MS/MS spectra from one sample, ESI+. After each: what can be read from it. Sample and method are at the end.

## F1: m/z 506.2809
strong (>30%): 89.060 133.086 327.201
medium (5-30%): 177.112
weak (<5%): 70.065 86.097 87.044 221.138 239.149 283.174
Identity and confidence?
Ion C20H44NO13+, likely [M+NH4]+ of C20H40O13; structure open. Likely class: Organooxygen compounds. Observed at 102 s.
Assigned peaks: 89.060: C4H9O2+; 177.112: C8H17O4+; 327.201: C14H31O8+
Chance of each structure for C20H40O13 [M+NH4]+: OCCOCCOCCOCCOCCOCCOCCOC1OC(CO)C(O)C(O)C1O (in silico) (0.20); none of these (0.80)

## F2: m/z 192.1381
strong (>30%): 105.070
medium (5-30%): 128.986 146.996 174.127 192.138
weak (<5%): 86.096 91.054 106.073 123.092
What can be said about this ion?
Composition C12H18NO+; not identified further. Likely class: Benzene and substituted derivatives. Observed at 103 s.
Assigned peaks: 105.070: C8H9+ (C4H9NO lost); 174.127: C12H16N+ (H2O lost); 192.138: precursor

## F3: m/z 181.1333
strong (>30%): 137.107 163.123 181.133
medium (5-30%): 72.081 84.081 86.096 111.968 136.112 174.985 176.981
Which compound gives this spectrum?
Composition C10H17N2O+; not identified further. Observed at 104 s.
Assigned peaks: 72.081: C4H10N+; 84.081: C5H10N+ (C5H7NO lost); 86.096: C5H12N+ (C5H5NO lost); 136.112: C9H14N+ (CH3NO lost); 137.107: C8H13N2+ (C2H4O lost); 163.123: C10H15N2+ (H2O lost); 181.133: precursor

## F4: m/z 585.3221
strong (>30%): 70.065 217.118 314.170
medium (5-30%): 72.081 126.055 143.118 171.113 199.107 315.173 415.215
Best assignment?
Ion C26H45N6O9+, likely [M+H]+ of C26H44N6O9; structure open. Likely class: Polypeptides. Observed at 104 s.
Assigned peaks: 70.065: C4H8N+; 72.081: C4H10N+; 126.055: C6H8NO2+; 143.118: C7H15N2O+; 171.113: C8H15N2O2+; 199.107: C9H15N2O3+; 217.118: C9H17N2O4+; 314.170: C14H24N3O5+; 415.215: C13H31N6O9+

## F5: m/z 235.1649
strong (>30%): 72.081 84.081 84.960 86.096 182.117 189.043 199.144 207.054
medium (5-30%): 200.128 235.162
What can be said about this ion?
Composition C10H23N2O4+; not identified further. Observed at 105 s.
Assigned peaks: 72.081: C4H10N+; 84.081: C5H10N+; 86.096: C5H12N+; 182.117: C10H16NO2+ (2 H2O + NH3 lost); 199.144: C10H19N2O2+ (2 H2O lost); 200.128: C10H18NO3+ (H2O + NH3 lost)

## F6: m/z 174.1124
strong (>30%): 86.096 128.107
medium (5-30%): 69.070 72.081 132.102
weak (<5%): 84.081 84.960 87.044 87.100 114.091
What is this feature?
Ion C8H16NO3+, likely [M+H]+ of C8H15NO3; structure open. Likely class: Carboxylic acids and derivatives. Observed at 109 s.
Assigned peaks: 69.070: C5H9+; 72.081: C4H10N+; 84.081: C5H10N+ (C3H6O3 lost); 86.096: C5H12N+ (C3H4O3 lost); 114.091: C6H12NO+ (C2H4O2 lost); 128.107: C7H14NO+ (CH2O2 lost); 132.102: C6H14NO2+ (C2H2O lost)
Chance of each structure for C8H15NO3 [M+H]+: N-acetyl-l-leucine, CC(=O)NC(CC(C)C)C(=O)O (0.29); N-Acetyl-allo-isoleucine, CCC(C)C(NC(C)=O)C(=O)O (0.07); N-acetyl-d-norleucine, CCCCC(NC(C)=O)C(=O)O (0.04); none of these (0.60)

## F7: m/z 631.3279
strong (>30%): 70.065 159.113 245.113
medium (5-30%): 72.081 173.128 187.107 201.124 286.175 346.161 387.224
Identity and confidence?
Ion C27H47N6O11+, likely [M+H]+ of C27H46N6O11; structure open. Observed at 109 s.
Assigned peaks: 70.065: C4H8N+; 72.081: C4H10N+; 159.113: C7H15N2O2+; 173.128: C8H17N2O2+; 187.107: C8H15N2O3+; 201.124: C9H17N2O3+; 245.113: C10H17N2O5+; 346.161: C14H24N3O7+; 387.224: C17H31N4O6+

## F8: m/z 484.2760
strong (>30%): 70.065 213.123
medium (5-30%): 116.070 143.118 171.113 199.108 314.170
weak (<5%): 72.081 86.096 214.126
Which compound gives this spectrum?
Ion C22H38N5O7+, likely [M+H]+ of C22H37N5O7; structure open. Likely class: Polypeptides. Observed at 109 s.
Assigned peaks: 70.065: C4H8N+; 72.081: C4H10N+; 116.070: C5H10NO2+; 143.118: C7H15N2O+; 171.113: C8H15N2O2+; 199.108: C9H15N2O3+; 213.123: C10H17N2O3+; 314.170: C14H24N3O5+
Chance of each structure for C22H37N5O7 [M+H]+: CC(N)C(=O)NC(C(=O)NC(C(=O)N1CCCC1C(=O)N1CCCC1C(=O)O)C(C)O)C(C)C (in silico) (0.16); none of these (0.84)

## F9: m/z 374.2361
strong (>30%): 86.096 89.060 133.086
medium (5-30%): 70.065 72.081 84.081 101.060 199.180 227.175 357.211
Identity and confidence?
Composition C15H36NO9+; not identified further. Observed at 110 s.
Assigned peaks: 89.060: C4H9O2+; 101.060: C5H9O2+; 357.211: C15H33O9+ (NH3 lost)

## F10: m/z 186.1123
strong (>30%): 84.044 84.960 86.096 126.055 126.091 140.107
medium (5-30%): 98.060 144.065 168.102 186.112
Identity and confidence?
Composition C9H16NO3+; not identified further. Observed at 110 s.
Assigned peaks: 84.044: C4H6NO+; 86.096: C5H12N+; 98.060: C5H8NO+ (C4H8O2 lost); 126.055: C6H8NO2+ (C3H8O lost); 126.091: C7H12NO+ (C2H4O2 lost); 140.107: C8H14NO+ (CH2O2 lost); 144.065: C6H10NO3+ (C3H6 lost); 168.102: C9H14NO2+ (H2O lost); 186.112: precursor

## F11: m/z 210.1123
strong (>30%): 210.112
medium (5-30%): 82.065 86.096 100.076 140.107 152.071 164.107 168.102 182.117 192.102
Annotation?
Composition C11H16NO3+; not identified further. Observed at 111 s.
Assigned peaks: 82.065: C5H8N+; 86.096: C5H12N+; 100.076: C5H10NO+; 140.107: C8H14NO+ (C3H2O2 lost); 152.071: C8H10NO2+ (C3H6O lost); 164.107: C10H14NO+ (CH2O2 lost); 168.102: C9H14NO2+ (C2H2O lost); 182.117: C10H16NO2+ (CO lost); 192.102: C11H14NO2+ (H2O lost); 210.112: precursor

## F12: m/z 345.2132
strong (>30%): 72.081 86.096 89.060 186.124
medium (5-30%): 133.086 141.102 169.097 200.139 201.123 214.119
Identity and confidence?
Ion C15H29N4O5+, likely [M+H]+ of C15H28N4O5; structure open. Observed at 112 s.
Assigned peaks: 72.081: C4H10N+; 86.096: C5H12N+; 89.060: C4H9O2+; 141.102: C7H13N2O+; 169.097: C8H13N2O2+; 186.124: C8H16N3O2+; 200.139: C9H18N3O2+; 201.123: C9H17N2O3+; 214.119: C9H16N3O3+

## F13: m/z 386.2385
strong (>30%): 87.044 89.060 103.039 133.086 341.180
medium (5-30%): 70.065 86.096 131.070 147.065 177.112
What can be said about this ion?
Ion C16H36NO9+, likely [M+NH4]+ of C16H32O9; structure open. Observed at 113 s.
Assigned peaks: 87.044: C4H7O2+; 89.060: C4H9O2+; 103.039: C4H7O3+; 131.070: C6H11O3+; 147.065: C6H11O4+; 177.112: C8H17O4+; 341.180: C14H29O9+ (C2H7N lost)
Chance of each structure for C16H32O9 [M+NH4]+: CCOC(=O)COCCOCCOCCOCCOCCOCCO (0.14); none of these (0.86)

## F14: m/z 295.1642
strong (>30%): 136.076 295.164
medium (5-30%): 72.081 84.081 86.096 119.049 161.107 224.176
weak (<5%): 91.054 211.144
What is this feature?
Composition C15H23N2O4+; not identified further. Likely class: Carboxylic acids and derivatives. Observed at 114 s.
Assigned peaks: 72.081: C4H10N+; 84.081: C5H10N+; 86.096: C5H12N+; 119.049: C8H7O+; 136.076: C8H10NO+; 161.107: C10H13N2+; 295.164: precursor

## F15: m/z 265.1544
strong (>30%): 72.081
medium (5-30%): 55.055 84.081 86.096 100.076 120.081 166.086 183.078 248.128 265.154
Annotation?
Ion C14H21N2O3+, likely [M+H]+ of C14H20N2O3; structure open. Likely class: Carboxylic acids and derivatives. Observed at 115 s.
Assigned peaks: 55.055: C4H7+; 72.081: C4H10N+; 84.081: C5H10N+; 86.096: C5H12N+; 100.076: C5H10NO+; 120.081: C8H10N+; 166.086: C9H12NO2+ (C5H9NO lost); 248.128: C14H18NO3+ (NH3 lost); 265.154: precursor
Chance of each structure for C14H20N2O3 [M+H]+: Valylphenylalanine, CC(C)C(N)C(=O)NC(Cc1ccccc1)C(=O)O (0.30); none of these (0.70)

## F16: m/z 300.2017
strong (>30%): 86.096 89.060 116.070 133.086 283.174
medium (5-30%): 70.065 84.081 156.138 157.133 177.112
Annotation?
Composition C12H30NO7+; not identified further. Likely class: Organooxygen compounds. Observed at 115 s.
Assigned peaks: 89.060: C4H9O2+; 156.138: C9H18NO+; 283.174: C12H27O7+ (NH3 lost)

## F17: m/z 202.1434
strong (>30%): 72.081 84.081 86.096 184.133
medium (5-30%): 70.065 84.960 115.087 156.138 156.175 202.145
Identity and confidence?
Ion C10H20NO3+, likely [M+H]+ of C10H19NO3; structure open. Likely class: Carboxylic acids and derivatives. Observed at 115 s.
Assigned peaks: 70.065: C4H8N+; 72.081: C4H10N+; 84.081: C5H10N+; 86.096: C5H12N+; 156.138: C9H18NO+ (CH2O2 lost); 184.133: C10H18NO2+ (H2O lost); 202.145: precursor

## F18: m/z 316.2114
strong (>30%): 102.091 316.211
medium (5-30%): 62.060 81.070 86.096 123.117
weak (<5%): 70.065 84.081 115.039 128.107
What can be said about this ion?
Ion C16H30NO5+, likely [M+H]+ of C16H29NO5; structure open. Likely class: Fatty Acyls. Observed at 122 s.
Assigned peaks: 62.060: C2H8NO+; 81.070: C6H9+; 84.081: C5H10N+; 86.096: C5H12N+; 102.091: C5H12NO+; 115.039: C5H7O3+; 123.117: C9H15+; 316.211: precursor
Chance of each structure for C16H29NO5 [M+H]+: COC(=O)CCC(=O)OCCN1C(C)(C)CC(O)CC1(C)C (0.11); CC1(C)CC(OC(=O)CCCC(=O)O)CC(C)(C)N1CCO (in silico) (0.03); COC(=O)CCC(=O)OC1CC(C)(C)N(CCO)C(C)(C)C1 (in silico) (0.03); none of these (0.83)

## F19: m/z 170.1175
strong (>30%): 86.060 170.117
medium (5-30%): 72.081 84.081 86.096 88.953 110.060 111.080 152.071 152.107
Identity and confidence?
Composition C9H16NO2+; not identified further. Observed at 124 s.
Assigned peaks: 72.081: C4H10N+ (C5H6O2 lost); 84.081: C5H10N+ (C4H6O2 lost); 86.060: C4H8NO+ (C5H8O lost); 86.096: C5H12N+ (C4H4O2 lost); 110.060: C6H8NO+ (C3H8O lost); 111.080: C7H11O+ (C2H5NO lost); 152.107: C9H14NO+ (H2O lost); 170.117: precursor

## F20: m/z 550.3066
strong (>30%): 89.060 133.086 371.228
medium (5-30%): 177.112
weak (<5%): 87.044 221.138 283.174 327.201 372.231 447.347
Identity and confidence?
Ion C22H48NO14+, likely [M+NH4]+ of C22H44O14; structure open. Likely class: Organooxygen compounds. Observed at 133 s.
Assigned peaks: 89.060: C4H9O2+; 177.112: C8H17O4+; 371.228: C16H35O9+
Chance of each structure for C22H44O14 [M+NH4]+: OCCOCCOCCOCCOCCOCCOCCOCCOC1OC(CO)C(O)C(O)C1O (in silico) (0.20); none of these (0.80)

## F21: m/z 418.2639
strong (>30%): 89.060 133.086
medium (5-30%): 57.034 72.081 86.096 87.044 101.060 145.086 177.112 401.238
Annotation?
Ion C17H40NO10+, likely [M+NH4]+ of C17H36O10; structure open. Likely class: Glycerolipids. Observed at 136 s.
Assigned peaks: 57.034: C3H5O+; 87.044: C4H7O2+; 89.060: C4H9O2+; 101.060: C5H9O2+; 145.086: C7H13O3+; 177.112: C8H17O4+; 401.238: C17H37O10+ (NH3 lost)
Chance of each structure for C17H36O10 [M+NH4]+: OCCOCCOCCOCCOCCOCC(O)COCCOCCO (in silico) (0.08); OCCOCCOCCOCCOCC(O)COCCOCCOCCO (in silico) (0.07); none of these (0.85)

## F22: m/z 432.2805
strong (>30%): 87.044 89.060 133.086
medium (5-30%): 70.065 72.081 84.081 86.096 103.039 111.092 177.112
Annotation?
Composition C18H42NO10+; not identified further. Likely class: Organooxygen compounds. Observed at 140 s.
Assigned peaks: 87.044: C4H7O2+; 89.060: C4H9O2+; 103.039: C4H7O3+; 177.112: C8H17O4+

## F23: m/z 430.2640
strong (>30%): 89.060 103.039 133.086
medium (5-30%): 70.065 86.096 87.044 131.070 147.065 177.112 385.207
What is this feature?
Composition C18H40NO10+; not identified further. Likely class: Carboxylic acids and derivatives. Observed at 142 s.
Assigned peaks: 87.044: C4H7O2+; 89.060: C4H9O2+; 103.039: C4H7O3+; 131.070: C6H11O3+; 147.065: C6H11O4+; 177.112: C8H17O4+; 385.207: C16H33O10+ (C2H7N lost)

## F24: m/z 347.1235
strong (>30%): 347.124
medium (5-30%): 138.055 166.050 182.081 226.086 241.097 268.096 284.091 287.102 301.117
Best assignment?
Ion C17H19N2O6+, likely [M+H]+ of C17H18N2O6; structure open. Observed at 143 s.
Assigned peaks: 138.055: C7H8NO2+; 166.050: C8H8NO3+; 182.081: C9H12NO3+; 226.086: C14H12NO2+; 241.097: C14H13N2O2+; 268.096: C16H14NO3+ (CH5NO3 lost); 284.091: C16H14NO4+ (CH5NO2 lost); 287.102: C15H15N2O4+ (C2H4O2 lost); 301.117: C16H17N2O4+ (CH2O2 lost); 347.124: precursor

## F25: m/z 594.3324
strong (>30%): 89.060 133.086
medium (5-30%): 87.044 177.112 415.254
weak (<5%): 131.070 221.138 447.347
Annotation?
Ion C24H52NO15+, likely [M+NH4]+ of C24H48O15; structure open. Likely class: Organooxygen compounds. Observed at 146 s.
Assigned peaks: 87.044: C4H7O2+; 89.060: C4H9O2+; 177.112: C8H17O4+; 415.254: C18H39O10+
Chance of each structure for C24H48O15 [M+NH4]+: OCCOCCOCCOCCOCCOCCOCCOCCOCCOC1OC(CO)C(O)C(O)C1O (in silico) (0.21); none of these (0.79)

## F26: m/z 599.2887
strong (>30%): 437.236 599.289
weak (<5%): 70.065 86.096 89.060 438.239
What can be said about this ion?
Ion C24H48NaO15+, likely [M+Na]+ of C24H48O15; structure open. Likely class: Organooxygen compounds. Another ion of the same compound would help confirm this. Observed at 148 s.
Assigned peaks: 437.236: C18H38NaO10+; 599.289: precursor

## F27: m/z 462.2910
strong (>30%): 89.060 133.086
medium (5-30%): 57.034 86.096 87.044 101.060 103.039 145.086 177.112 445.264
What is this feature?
Composition C19H44NO11+; not identified further. Observed at 148 s.
Assigned peaks: 57.034: C3H5O+; 87.044: C4H7O2+; 89.060: C4H9O2+; 101.060: C5H9O2+; 103.039: C4H7O3+; 145.086: C7H13O3+; 177.112: C8H17O4+; 445.264: C19H41O11+ (NH3 lost)

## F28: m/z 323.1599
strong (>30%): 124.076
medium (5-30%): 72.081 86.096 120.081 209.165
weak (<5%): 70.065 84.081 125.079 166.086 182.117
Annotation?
Composition C16H23N2O5+; not identified further. Observed at 149 s.
Assigned peaks: 70.065: C4H8N+; 72.081: C4H10N+; 86.096: C5H12N+; 120.081: C8H10N+; 124.076: C7H10NO+; 166.086: C9H12NO2+; 182.117: C10H16NO2+; 209.165: C12H21N2O+

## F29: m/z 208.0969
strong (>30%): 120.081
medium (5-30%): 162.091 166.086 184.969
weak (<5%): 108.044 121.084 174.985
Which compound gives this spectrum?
Level 2: N-acetylphenylalanine | C11H13NO3 | [M+H]+ | CC(=O)NC(Cc1ccccc1)C(=O)O. Class: Organic acids and derivatives / Carboxylic acids and derivatives. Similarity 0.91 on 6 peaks. Observed at 149 s.
Assigned peaks: 120.081: C8H10N+ phenylalanine immonium; 162.091: C10H12NO+ (CH2O2 lost); 166.086: C9H12NO2+ (C2H2O lost)

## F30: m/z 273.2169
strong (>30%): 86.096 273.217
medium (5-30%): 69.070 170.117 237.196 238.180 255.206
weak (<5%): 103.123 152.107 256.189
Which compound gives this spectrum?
Ion C14H29N2O3+, likely [M+H]+ of C14H28N2O3; structure open. Likely class: Fatty Acyls. Observed at 152 s.
Assigned peaks: 69.070: C5H9+; 86.096: C5H12N+; 103.123: C5H15N2+; 170.117: C9H16NO2+; 237.196: C14H25N2O+ (2 H2O lost); 238.180: C14H24NO2+ (H2O + NH3 lost); 255.206: C14H27N2O2+ (H2O lost); 273.217: precursor
Chance of each structure for C14H28N2O3 [M+H]+: NCCCCCNC(=O)CCCCCCCC(=O)O (in silico) (0.20); none of these (0.80)

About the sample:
Source: Homo sapiens
MS platform: Q Exactive
Study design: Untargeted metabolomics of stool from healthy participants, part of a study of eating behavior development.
Material: stool
Method: C18 RP-UHPLC, Q Exactive, positive mode
Extract: ethanol-water (9:1)
Clinical group: healthy
Title: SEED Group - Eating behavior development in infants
